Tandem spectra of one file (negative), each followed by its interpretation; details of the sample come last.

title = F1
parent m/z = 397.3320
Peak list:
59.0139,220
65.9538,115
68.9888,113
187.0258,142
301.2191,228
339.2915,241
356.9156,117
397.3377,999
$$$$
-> Unassigned. It comes off at 3.7 min. CE 30.

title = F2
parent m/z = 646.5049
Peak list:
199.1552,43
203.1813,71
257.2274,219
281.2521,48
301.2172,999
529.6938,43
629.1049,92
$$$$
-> No annotation. It comes off at 3.6 min. CE 30.

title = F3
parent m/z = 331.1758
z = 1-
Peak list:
59.0138,999 = C2H3O2-
87.0090,105 = C3H3O3-
310.6663,97
331.1789,178 = precursor
$$$$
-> The ion is C16H27O7-. It comes off at 3.7 min. CE 30.

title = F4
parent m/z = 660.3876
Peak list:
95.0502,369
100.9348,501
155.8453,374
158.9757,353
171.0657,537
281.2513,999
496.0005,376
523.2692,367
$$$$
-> Unassigned. It comes off at 3.7 min. CE 30.

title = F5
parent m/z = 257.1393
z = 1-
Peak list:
57.0346,282 = C3H5O-
59.0139,351 = C2H3O2-
87.0091,360 = C3H3O3-
153.0916,563 = C9H13O2-
155.0721,413 = C8H11O3-
213.1132,380 = C11H17O4- loss of C2H4O
257.1404,999 = precursor
$$$$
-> The ion is C13H21O5-. It comes off at 3.7 min. CE 30.

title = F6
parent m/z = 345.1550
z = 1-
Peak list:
59.0137,999 = C2H3O2-
87.0082,336 = C3H3O3-
113.0604,216 = C6H9O2-
126.9056,204
157.8054,214
172.9018,178
272.8188,208
345.1545,399 = precursor
$$$$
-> The ion is C16H25O8-. It comes off at 3.7 min. CE 30.

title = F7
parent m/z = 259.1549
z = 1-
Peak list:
59.0139,714 = C2H3O2-
87.0084,999 = C3H3O3-
95.9231,150
113.0607,185 = C6H9O2-
259.1562,491 = precursor
$$$$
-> The ion is C13H23O5-. It comes off at 3.7 min. CE 30.

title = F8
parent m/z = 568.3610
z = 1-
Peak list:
101.0244,231 = C4H5O3-
107.8642,183
160.1066,187
246.0766,183 = C13H12NO4-
269.2483,999 = C17H33O2-
354.7393,165
474.1731,199
494.3245,338 = C24H49NO7P- loss of C3H6O2
$$$$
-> The ion is C27H55NO9P-. It comes off at 3.7 min. CE 30.

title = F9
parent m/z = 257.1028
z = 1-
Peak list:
55.0536,328
57.0349,496 = C3H5O-
59.0139,353 = C2H3O2-
87.0087,517 = C3H3O3-
137.0614,417 = C8H9O2-
153.0928,563 = C9H13O2-
155.0726,343
213.1499,428
257.1030,999 = precursor
$$$$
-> The ion is C12H17O6-. It comes off at 3.7 min. CE 30.

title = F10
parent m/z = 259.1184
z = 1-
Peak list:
57.0346,157 = C3H5O-
59.0138,332 = C2H3O2-
62.9642,116
87.0085,999 = C3H3O3-
143.0711,152 = C7H11O3-
173.9838,129
259.1191,783 = precursor
$$$$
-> The ion is C12H19O6-. It comes off at 3.6 min. CE 30.

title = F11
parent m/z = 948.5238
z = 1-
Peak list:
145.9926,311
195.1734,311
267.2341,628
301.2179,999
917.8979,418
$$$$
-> Not annotated. It comes off at 3.7 min. CE 30.

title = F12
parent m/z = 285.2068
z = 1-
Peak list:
59.0139,476 = C2H3O2-
87.0087,167 = C3H3O3-
113.0614,152 = C6H9O2-
267.1988,263
285.2079,999 = precursor
$$$$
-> The ion is C16H29O4-. It comes off at 3.7 min. CE 30.

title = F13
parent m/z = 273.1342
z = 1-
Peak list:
59.0139,574 = C2H3O2-
68.0937,123
87.0090,349 = C3H3O3-
113.0609,143 = C6H9O2-
213.0767,702 = C10H13O5- loss of C3H8O
250.1376,165
273.1356,999 = precursor
$$$$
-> The ion is C13H21O6-. It comes off at 3.7 min. CE 30.

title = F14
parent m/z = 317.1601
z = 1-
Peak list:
50.9722,197
52.9910,181
59.0137,999 = C2H3O2-
87.0088,449 = C3H3O3-
99.0453,638 = C5H7O2-
101.0248,206 = C4H5O3-
139.0517,190
202.8493,191
231.0957,213
303.8283,192
317.1612,428 = precursor
$$$$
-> The ion is C15H25O7-. It comes off at 3.7 min. CE 30.

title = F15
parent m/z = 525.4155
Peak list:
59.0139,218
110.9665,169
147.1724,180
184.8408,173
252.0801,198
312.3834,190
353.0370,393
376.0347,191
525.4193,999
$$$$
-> No confident match or formula. It comes off at 3.6 min. CE 30.

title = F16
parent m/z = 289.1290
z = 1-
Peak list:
59.0137,999 = C2H3O2-
97.0660,151 = C6H9O-
113.0604,172 = C6H9O2-
132.0403,132
170.0095,143
286.8543,151
289.1275,307 = precursor
$$$$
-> The ion is C13H21O7-. It comes off at 3.6 min. CE 30.

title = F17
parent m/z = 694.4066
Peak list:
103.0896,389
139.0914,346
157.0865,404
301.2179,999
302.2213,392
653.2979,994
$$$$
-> No annotation. It comes off at 3.6 min. CE 30.

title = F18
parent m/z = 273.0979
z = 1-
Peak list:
59.0139,988 = C2H3O2-
59.9898,220
73.0295,238 = C3H5O2-
77.9332,297
87.0089,701 = C3H3O3-
93.9443,235
178.1466,224
213.0769,999 = C10H13O5- loss of C2H4O2
273.0983,894 = precursor
$$$$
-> The ion is C12H17O7-. It comes off at 3.7 min. CE 30.

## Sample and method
Sample origin: Caenorhabditis elegans
Acquired on: Thermo Orbitrap ID-X Tribrid
Study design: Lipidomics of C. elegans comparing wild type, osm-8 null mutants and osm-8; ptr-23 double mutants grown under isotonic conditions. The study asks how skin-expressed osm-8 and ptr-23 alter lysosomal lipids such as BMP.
Method: negative mode lipidomics, C18
Medium: NGM plates with OP50, 51 mM NaCl
Genotype: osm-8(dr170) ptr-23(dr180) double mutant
Time: day 1 adult
Material: whole worms (day 1 adults)
Dataset: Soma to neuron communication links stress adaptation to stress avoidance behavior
